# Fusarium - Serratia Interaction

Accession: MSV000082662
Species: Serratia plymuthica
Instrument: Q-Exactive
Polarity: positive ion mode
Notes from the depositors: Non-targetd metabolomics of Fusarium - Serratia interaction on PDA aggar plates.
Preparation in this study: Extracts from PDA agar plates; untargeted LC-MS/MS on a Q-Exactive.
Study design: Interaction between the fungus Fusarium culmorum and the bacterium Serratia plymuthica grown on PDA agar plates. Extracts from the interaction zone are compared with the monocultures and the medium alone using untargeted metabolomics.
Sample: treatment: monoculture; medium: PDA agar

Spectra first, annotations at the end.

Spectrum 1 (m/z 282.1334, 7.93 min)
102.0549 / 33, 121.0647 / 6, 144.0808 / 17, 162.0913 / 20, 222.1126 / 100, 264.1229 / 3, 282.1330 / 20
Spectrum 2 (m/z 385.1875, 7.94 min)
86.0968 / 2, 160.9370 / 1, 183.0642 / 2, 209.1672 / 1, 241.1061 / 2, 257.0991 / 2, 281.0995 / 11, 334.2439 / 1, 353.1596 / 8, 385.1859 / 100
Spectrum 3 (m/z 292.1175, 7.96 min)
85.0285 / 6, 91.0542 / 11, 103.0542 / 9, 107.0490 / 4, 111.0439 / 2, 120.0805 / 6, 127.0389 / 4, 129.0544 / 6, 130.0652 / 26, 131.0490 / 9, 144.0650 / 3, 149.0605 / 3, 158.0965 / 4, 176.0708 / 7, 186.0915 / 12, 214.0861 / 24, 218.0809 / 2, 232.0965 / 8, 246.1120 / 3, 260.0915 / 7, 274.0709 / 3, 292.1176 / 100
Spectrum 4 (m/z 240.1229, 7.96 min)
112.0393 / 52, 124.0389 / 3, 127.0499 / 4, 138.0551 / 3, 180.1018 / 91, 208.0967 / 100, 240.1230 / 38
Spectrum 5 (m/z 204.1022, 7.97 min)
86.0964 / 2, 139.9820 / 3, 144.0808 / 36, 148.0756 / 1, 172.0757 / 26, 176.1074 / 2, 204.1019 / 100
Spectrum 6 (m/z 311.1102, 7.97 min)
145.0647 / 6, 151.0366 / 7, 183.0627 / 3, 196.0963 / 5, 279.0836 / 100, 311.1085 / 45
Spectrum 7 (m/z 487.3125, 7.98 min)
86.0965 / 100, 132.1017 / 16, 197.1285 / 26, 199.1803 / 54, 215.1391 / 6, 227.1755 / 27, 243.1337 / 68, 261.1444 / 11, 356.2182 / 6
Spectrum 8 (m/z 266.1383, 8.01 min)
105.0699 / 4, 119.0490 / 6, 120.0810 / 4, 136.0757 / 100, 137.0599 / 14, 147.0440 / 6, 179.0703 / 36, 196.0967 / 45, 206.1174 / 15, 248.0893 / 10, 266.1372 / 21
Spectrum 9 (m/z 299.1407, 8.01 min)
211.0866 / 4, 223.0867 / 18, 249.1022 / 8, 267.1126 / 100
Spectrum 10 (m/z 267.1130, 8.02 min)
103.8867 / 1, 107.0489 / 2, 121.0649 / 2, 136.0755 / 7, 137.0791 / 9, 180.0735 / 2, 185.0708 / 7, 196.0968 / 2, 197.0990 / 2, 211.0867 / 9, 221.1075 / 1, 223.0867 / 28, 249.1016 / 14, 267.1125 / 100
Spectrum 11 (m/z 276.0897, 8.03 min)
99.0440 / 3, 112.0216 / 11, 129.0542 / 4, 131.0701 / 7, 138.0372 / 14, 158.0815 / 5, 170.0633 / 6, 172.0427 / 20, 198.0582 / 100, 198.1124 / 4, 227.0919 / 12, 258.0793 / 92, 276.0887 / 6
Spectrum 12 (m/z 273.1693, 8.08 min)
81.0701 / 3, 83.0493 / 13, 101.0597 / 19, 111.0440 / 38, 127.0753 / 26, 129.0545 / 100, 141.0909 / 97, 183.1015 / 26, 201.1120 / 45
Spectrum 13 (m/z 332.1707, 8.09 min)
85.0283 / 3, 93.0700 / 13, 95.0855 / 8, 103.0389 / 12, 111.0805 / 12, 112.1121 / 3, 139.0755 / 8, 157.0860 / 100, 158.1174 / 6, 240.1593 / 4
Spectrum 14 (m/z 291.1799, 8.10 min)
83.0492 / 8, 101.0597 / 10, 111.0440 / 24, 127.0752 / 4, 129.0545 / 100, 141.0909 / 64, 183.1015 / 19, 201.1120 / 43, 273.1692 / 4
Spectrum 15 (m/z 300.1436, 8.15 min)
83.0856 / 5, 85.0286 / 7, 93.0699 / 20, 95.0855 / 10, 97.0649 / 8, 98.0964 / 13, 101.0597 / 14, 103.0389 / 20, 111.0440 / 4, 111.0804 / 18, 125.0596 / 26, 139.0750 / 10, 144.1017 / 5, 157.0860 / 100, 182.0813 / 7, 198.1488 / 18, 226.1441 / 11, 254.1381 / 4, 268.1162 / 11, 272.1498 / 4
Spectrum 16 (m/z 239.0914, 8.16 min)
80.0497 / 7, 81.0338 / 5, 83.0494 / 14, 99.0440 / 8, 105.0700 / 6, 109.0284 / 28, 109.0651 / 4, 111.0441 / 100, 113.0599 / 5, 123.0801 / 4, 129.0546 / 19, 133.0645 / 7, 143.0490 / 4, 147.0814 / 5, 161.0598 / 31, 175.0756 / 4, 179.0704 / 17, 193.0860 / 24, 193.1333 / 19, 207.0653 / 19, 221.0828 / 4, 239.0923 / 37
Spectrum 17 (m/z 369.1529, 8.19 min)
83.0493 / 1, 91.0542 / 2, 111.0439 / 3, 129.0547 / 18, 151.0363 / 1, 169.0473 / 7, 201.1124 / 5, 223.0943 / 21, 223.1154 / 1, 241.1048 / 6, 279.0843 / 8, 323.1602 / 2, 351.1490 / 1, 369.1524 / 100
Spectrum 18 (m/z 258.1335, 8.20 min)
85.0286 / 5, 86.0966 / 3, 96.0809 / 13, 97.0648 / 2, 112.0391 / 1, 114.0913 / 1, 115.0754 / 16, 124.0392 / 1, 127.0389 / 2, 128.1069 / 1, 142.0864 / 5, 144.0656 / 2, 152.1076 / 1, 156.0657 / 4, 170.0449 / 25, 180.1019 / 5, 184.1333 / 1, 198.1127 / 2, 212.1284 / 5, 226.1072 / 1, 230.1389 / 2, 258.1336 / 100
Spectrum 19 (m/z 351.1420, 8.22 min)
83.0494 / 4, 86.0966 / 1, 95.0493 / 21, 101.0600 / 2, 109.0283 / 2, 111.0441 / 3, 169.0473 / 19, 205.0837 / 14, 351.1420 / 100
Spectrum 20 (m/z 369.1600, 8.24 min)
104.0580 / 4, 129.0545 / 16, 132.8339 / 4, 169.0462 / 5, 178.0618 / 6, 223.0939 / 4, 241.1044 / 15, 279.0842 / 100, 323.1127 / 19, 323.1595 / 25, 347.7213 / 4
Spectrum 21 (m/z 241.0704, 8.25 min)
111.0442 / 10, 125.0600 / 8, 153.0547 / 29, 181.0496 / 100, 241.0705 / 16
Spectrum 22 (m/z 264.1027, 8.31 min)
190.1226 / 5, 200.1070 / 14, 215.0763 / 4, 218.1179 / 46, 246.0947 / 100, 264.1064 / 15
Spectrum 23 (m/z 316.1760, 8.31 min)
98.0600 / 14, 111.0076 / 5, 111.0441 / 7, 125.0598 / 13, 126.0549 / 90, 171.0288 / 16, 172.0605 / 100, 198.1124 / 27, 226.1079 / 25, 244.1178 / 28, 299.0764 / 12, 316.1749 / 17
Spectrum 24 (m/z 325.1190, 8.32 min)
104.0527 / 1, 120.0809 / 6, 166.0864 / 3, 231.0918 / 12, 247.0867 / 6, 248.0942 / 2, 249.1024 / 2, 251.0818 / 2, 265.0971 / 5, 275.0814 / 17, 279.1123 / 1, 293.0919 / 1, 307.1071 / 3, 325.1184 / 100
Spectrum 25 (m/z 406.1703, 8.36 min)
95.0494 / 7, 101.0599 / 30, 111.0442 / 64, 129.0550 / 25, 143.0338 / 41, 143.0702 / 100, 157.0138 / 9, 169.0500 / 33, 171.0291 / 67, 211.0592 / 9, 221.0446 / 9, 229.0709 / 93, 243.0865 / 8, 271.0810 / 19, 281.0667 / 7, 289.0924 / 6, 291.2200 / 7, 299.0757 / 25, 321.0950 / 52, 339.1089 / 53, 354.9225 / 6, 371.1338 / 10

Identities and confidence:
1 (282.1334): Likely formula C14H19NO5 ([M+H]+, ion C14H20NO5+). Class: Carboxylic acids and derivatives.
Assigned peaks: 102.0549 C4H8NO2+ (loss of C10H12O3); 121.0647 C8H9O+ (loss of C6H11NO4); 144.0808 C10H10N+ (loss of C4H10O5); 162.0913 C10H12NO+ (loss of C4H8O4); 222.1126 C12H16NO3+ (loss of C2H4O2); 282.1330 C14H20NO5+ (precursor)
Structure candidates for C14H19NO5 [M+H]+, most likely first: COC(=O)C(CO)NC(Cc1ccccc1)C(=O)OC (in silico) (14%); other (86%)
2 (385.1875): Not annotated.
3 (292.1175): Composition C15H18NO5+; not identified further. Class: Carboxylic acids and derivatives.
Assigned peaks: 85.0285 C4H5O2+; 91.0542 C7H7+; 103.0542 C8H7+ (loss of C7H11NO5); 107.0490 C7H7O+ (loss of C8H11NO4); 111.0439 C6H7O2+ (loss of C9H11NO3); 120.0805 C8H10N+ (loss of C7H8O5); 127.0389 C6H7O3+ (loss of C9H11NO2); 129.0544 C6H9O3+ (loss of C9H9NO2); 130.0652 C9H8N+ (loss of C6H10O5); 131.0490 C9H7O+ (loss of C6H11NO4); 144.0650 C6H10NO3+ (loss of C9H8O2); 149.0605 C9H9O2+ (loss of C6H9NO3); 158.0965 C11H12N+ (loss of C4H6O5); 176.0708 C10H10NO2+ (loss of C5H8O3); 186.0915 C12H12NO+ (loss of C3H6O4); 214.0861 C13H12NO2+ (loss of C2H6O3); 218.0809 C12H12NO3+ (loss of C3H6O2); 232.0965 C13H14NO3+ (loss of C2H4O2); 246.1120 C14H16NO3+ (loss of CH2O2); 260.0915 C14H14NO4+ (loss of CH4O); 292.1176 C15H18NO5+ (precursor)
4 (240.1229): Ion formula probably C12H18NO4+.
Assigned peaks: 112.0393 C5H6NO2+ (loss of C7H12O2); 180.1018 C10H14NO2+ (loss of C2H4O2); 208.0967 C11H14NO3+ (loss of CH4O); 240.1230 C12H18NO4+ (precursor)
5 (204.1022): Composition C12H14NO2+; not identified further.
Assigned peaks: 144.0808 C10H10N+ (loss of C2H4O2); 172.0757 C11H10NO+ (loss of CH4O); 176.1074 C11H14NO+ (loss of CO); 204.1019 C12H14NO2+ (precursor)
6 (311.1102): Likely formula C13H20O7 ([M+Na]+, ion C13H20NaO7+). Another ion of the same compound would help confirm this.
Assigned peaks: 145.0647 C10H9O+ (loss of C3H11NaO6); 151.0366 C6H8NaO3+ (loss of C7H12O4); 279.0836 C12H16NaO6+ (loss of CH4O); 311.1085 C13H20NaO7+ (precursor)
7 (487.3125): Likely formula C23H42N4O7 ([M+H]+, ion C23H43N4O7+).
Assigned peaks: 86.0965 C5H12N+; 132.1017 C6H14NO2+; 197.1285 C10H17N2O2+; 199.1803 C11H23N2O+; 215.1391 C10H19N2O3+; 227.1755 C12H23N2O2+; 243.1337 C11H19N2O4+; 261.1444 C11H21N2O5+; 356.2182 C17H30N3O5+ (loss of C6H13NO2)
8 (266.1383): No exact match. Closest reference: 3-hydroxypentanoyl tyrosine, CCC(O)CC(=O)NC(Cc1ccc(O)cc1)C(=O)O ([M+H]+ 282.1336), shifted by -15.9949 (-O). Ion C14H20NO4+, neutral C14H19NO4. Suggests one oxygen fewer (a deoxy form). The link is tentative.
Assigned peaks: 119.0490 C8H7O+ (loss of C6H13NO3); 120.0810 C8H10N+ (loss of C6H10O4); 136.0757 C8H10NO+ (loss of C6H10O3); 137.0599 C8H9O2+ (loss of C6H11NO2); 147.0440 C9H7O2+ (loss of C5H13NO2); 179.0703 C10H11O3+ (loss of C4H9NO); 196.0967 C10H14NO3+ (loss of C4H6O); 206.1174 C12H16NO2+ (loss of C2H4O2); 266.1372 C14H20NO4+ (precursor)
9 (299.1407): Likely formula C17H18N2O3 ([M+H]+, ion C17H19N2O3+). Class: Harmala alkaloids.
Assigned peaks: 211.0866 C13H11N2O+ (loss of C4H8O2); 223.0867 C14H11N2O+ (loss of C3H8O2); 249.1022 C16H13N2O+ (loss of CH6O2); 267.1126 C16H15N2O2+ (loss of CH4O)
10 (267.1130): Likely formula C16H14N2O2 ([M+H]+, ion C16H15N2O2+).
Assigned peaks: 107.0489 C7H7O+ (loss of C9H8N2O); 121.0649 C8H9O+ (loss of C8H6N2O); 136.0755 C8H10NO+ (loss of C8H5NO); 185.0708 C11H9N2O+ (loss of C5H6O); 211.0867 C13H11N2O+ (loss of C3H4O); 221.1075 C15H13N2+ (loss of CH2O2); 223.0867 C14H11N2O+ (loss of C2H4O); 249.1016 C16H13N2O+ (loss of H2O); 267.1125 C16H15N2O2+ (precursor)
Structure candidates for C16H14N2O2 [M+H]+, most likely first: O=CCCCC(=O)c1nccc2c1[nH]c1ccccc12 (in silico) (11%); CC(=O)CCC(=O)c1nccc2c1[nH]c1ccccc12 (in silico) (5%); other (84%)
11 (276.0897): Likely formula C11H17NO5S ([M+H]+, ion C11H18NO5S+). Class: Carboxylic acids and derivatives.
Assigned peaks: 112.0216 C5H6NS+ (loss of C6H12O5); 131.0701 C6H11O3+ (loss of C5H7NO2S); 138.0372 C7H8NS+ (loss of C4H10O5); 158.0815 C7H12NO3+ (loss of C4H6O2S); 170.0633 C8H12NOS+ (loss of C3H6O4); 172.0427 C7H10NO2S+ (loss of C4H8O3); 198.0582 C9H12NO2S+ (loss of C2H6O3); 227.0919 C11H15O5+ (loss of H3NS); 258.0793 C11H16NO4S+ (loss of H2O); 276.0887 C11H18NO5S+ (precursor)
12 (273.1693): Composition C14H25O5+; not identified further. Another ion of the same compound would help confirm this.
Assigned peaks: 83.0493 C5H7O+ (loss of C9H18O4); 101.0597 C5H9O2+ (loss of C9H16O3); 111.0440 C6H7O2+ (loss of C8H18O3); 127.0753 C7H11O2+ (loss of C7H14O3); 129.0545 C6H9O3+ (loss of C8H16O2); 141.0909 C8H13O2+ (loss of C6H12O3); 183.1015 C10H15O3+ (loss of C4H10O2); 201.1120 C10H17O4+ (loss of C4H8O)
13 (332.1707): Composition C15H26NO7+; not identified further.
Assigned peaks: 93.0700 C7H9+; 95.0855 C7H11+; 103.0389 C4H7O3+; 111.0805 C7H11O+; 139.0755 C8H11O2+ (loss of C7H15NO5); 157.0860 C8H13O3+ (loss of C7H13NO4); 158.1174 C8H16NO2+ (loss of C7H10O5); 240.1593 C13H22NO3+ (loss of C2H4O4)
14 (291.1799): Likely formula C14H26O6 ([M+H]+, ion C14H27O6+). Class: Fatty Acyls.
Assigned peaks: 83.0492 C5H7O+; 101.0597 C5H9O2+ (loss of C9H18O4); 111.0440 C6H7O2+ (loss of C8H20O4); 129.0545 C6H9O3+ (loss of C8H18O3); 141.0909 C8H13O2+ (loss of C6H14O4); 201.1120 C10H17O4+ (loss of C4H10O2); 273.1692 C14H25O5+ (loss of H2O)
15 (300.1436): Composition C14H22NO6+; not identified further.
Assigned peaks: 83.0856 C6H11+; 85.0286 C4H5O2+; 93.0699 C7H9+; 95.0855 C7H11+; 97.0649 C6H9O+; 98.0964 C6H12N+; 101.0597 C5H9O2+ (loss of C9H13NO4); 103.0389 C4H7O3+ (loss of C10H15NO3); 111.0440 C6H7O2+ (loss of C8H15NO4); 111.0804 C7H11O+ (loss of C7H11NO5); 125.0596 C7H9O2+ (loss of C7H13NO4); 139.0750 C8H11O2+ (loss of C6H11NO4); 144.1017 C7H14NO2+ (loss of C7H8O4); 157.0860 C8H13O3+ (loss of C6H9NO3); 182.0813 C9H12NO3+ (loss of C5H10O3); 198.1488 C11H20NO2+ (loss of C3H2O4); 226.1441 C12H20NO3+ (loss of C2H2O3); 254.1381 C13H20NO4+ (loss of CH2O2)
16 (239.0914): Likely formula C12H14O5 ([M+H]+, ion C12H15O5+).
Assigned peaks: 81.0338 C5H5O+ (loss of C7H10O4); 83.0494 C5H7O+ (loss of C7H8O4); 99.0440 C5H7O2+ (loss of C7H8O3); 105.0700 C8H9+ (loss of C4H6O5); 109.0284 C6H5O2+ (loss of C6H10O3); 109.0651 C7H9O+ (loss of C5H6O4); 111.0441 C6H7O2+ (loss of C6H8O3); 113.0599 C6H9O2+ (loss of C6H6O3); 129.0546 C6H9O3+ (loss of C6H6O2); 133.0645 C9H9O+ (loss of C3H6O4); 143.0490 C10H7O+ (loss of C2H8O4); 147.0814 C10H11O+ (loss of C2H4O4); 161.0598 C10H9O2+ (loss of C2H6O3); 179.0704 C10H11O3+ (loss of C2H4O2); 193.0860 C11H13O3+ (loss of CH2O2); 207.0653 C11H11O4+ (loss of CH4O); 239.0923 C12H15O5+ (precursor)
Structure candidates for C12H14O5 [M+H]+, most likely first: 4-(2,5-dimethyl-4-oxofuran-3-yl)oxy-2,5-dimethylfuran-3-one, CC1=C(OC2=C(C)OC(C)C2=O)C(=O)C(C)O1 (16%); CC1(OC2(C)CC=C(C=O)O2)CC=C(C=O)O1 (6%); other (78%)
17 (369.1529): Likely formula C16H26O8 ([M+Na]+, ion C16H26NaO8+).
Assigned peaks: 83.0493 C5H7O+; 91.0542 C7H7+; 111.0439 C6H7O2+; 129.0547 C6H9O3+; 169.0473 C6H10NaO4+; 201.1124 C10H17O4+ (loss of C6H9NaO4); 223.0943 C10H16NaO4+ (loss of C6H10O4); 241.1048 C10H18NaO5+ (loss of C6H8O3); 279.0843 C12H16NaO6+ (loss of C4H10O2); 369.1524 C16H26NaO8+ (precursor)
Structure candidates for C16H26O8 [M+Na]+, most likely first: 6-[4-(5-carboxypentanoyloxy)butoxy]-6-oxohexanoic acid, O=C(O)CCCCC(=O)OCCCCOC(=O)CCCCC(=O)O (18%); other (82%)
18 (258.1335): Composition C12H20NO5+; not identified further.
Assigned peaks: 85.0286 C4H5O2+ (loss of C8H15NO3); 86.0966 C5H12N+ (loss of C7H8O5); 96.0809 C6H10N+ (loss of C6H10O5); 97.0648 C6H9O+ (loss of C6H11NO4); 112.0391 C5H6NO2+ (loss of C7H14O3); 114.0913 C6H12NO+ (loss of C6H8O4); 115.0754 C6H11O2+ (loss of C6H9NO3); 127.0389 C6H7O3+ (loss of C6H13NO2); 142.0864 C7H12NO2+ (loss of C5H8O3); 144.0656 C6H10NO3+ (loss of C6H10O2); 156.0657 C7H10NO3+ (loss of C5H10O2); 170.0449 C7H8NO4+ (loss of C5H12O); 180.1019 C10H14NO2+ (loss of C2H6O3); 184.1333 C10H18NO2+ (loss of C2H2O3); 198.1127 C10H16NO3+ (loss of C2H4O2); 212.1284 C11H18NO3+ (loss of CH2O2); 230.1389 C11H20NO4+ (loss of CO); 258.1336 C12H20NO5+ (precursor)
19 (351.1420): Likely formula C16H24O7 ([M+Na]+, ion C16H24NaO7+).
Assigned peaks: 83.0494 C5H7O+; 95.0493 C6H7O+; 101.0600 C5H9O2+; 109.0283 C6H5O2+; 111.0441 C6H7O2+; 169.0473 C6H10NaO4+ (loss of C10H14O3); 205.0837 C10H14NaO3+ (loss of C6H10O4); 351.1420 C16H24NaO7+ (precursor)
20 (369.1600): Not annotated.
21 (241.0704): Likely formula C11H12O6 ([M+H]+, ion C11H13O6+).
Assigned peaks: 111.0442 C6H7O2+ (loss of C5H6O4); 125.0600 C7H9O2+ (loss of C4H4O4); 153.0547 C8H9O3+ (loss of C3H4O3); 181.0496 C9H9O4+ (loss of C2H4O2); 241.0705 C11H13O6+ (precursor)
22 (264.1027): No confident match or formula.
23 (316.1760): Composition C15H26NO6+; not identified further.
Assigned peaks: 98.0600 C5H8NO+; 111.0076 C5H3O3+; 111.0441 C6H7O2+; 125.0598 C7H9O2+ (loss of C8H17NO4); 126.0549 C6H8NO2+ (loss of C9H18O4); 171.0288 C7H7O5+ (loss of C8H19NO); 172.0605 C7H10NO4+ (loss of C8H16O2); 198.1124 C10H16NO3+ (loss of C5H10O3); 226.1079 C11H16NO4+ (loss of C4H10O2); 244.1178 C11H18NO5+ (loss of C4H8O); 316.1749 C15H26NO6+ (precursor)
24 (325.1190): Likely formula C18H16N2O4 ([M+H]+, ion C18H17N2O4+).
Assigned peaks: 120.0809 C8H10N+; 166.0864 C9H12NO2+ (loss of C9H5NO2); 231.0918 C16H11N2+ (loss of C2H6O4); 247.0867 C16H11N2O+ (loss of C2H6O3); 248.0942 C16H12N2O+•; 249.1024 C16H13N2O+ (loss of C2H4O3); 251.0818 C15H11N2O2+ (loss of C3H6O2); 265.0971 C16H13N2O2+ (loss of C2H4O2); 275.0814 C17H11N2O2+ (loss of CH6O2); 279.1123 C17H15N2O2+ (loss of CH2O2); 293.0919 C17H13N2O3+ (loss of CH4O); 307.1071 C18H15N2O3+ (loss of H2O); 325.1184 C18H17N2O4+ (precursor)
25 (406.1703): Likely formula C17H24O10 ([M+NH4]+, ion C17H28NO10+).
Assigned peaks: 95.0494 C6H7O+; 101.0599 C5H9O2+; 111.0442 C6H7O2+; 129.0550 C6H9O3+; 143.0338 C6H7O4+; 143.0702 C7H11O3+; 157.0138 C6H5O5+; 169.0500 C8H9O4+; 171.0291 C7H7O5+; 211.0592 C10H11O5+ (loss of C7H17NO5); 221.0446 C11H9O5+ (loss of C6H19NO5); 229.0709 C10H13O6+ (loss of C7H15NO4); 243.0865 C11H15O6+ (loss of C6H13NO4); 271.0810 C12H15O7+ (loss of C5H13NO3); 289.0924 C12H17O8+ (loss of C5H11NO2); 339.1089 C16H19O8+ (loss of CH9NO2); 371.1338 C17H23O9+ (loss of H2O + NH3)
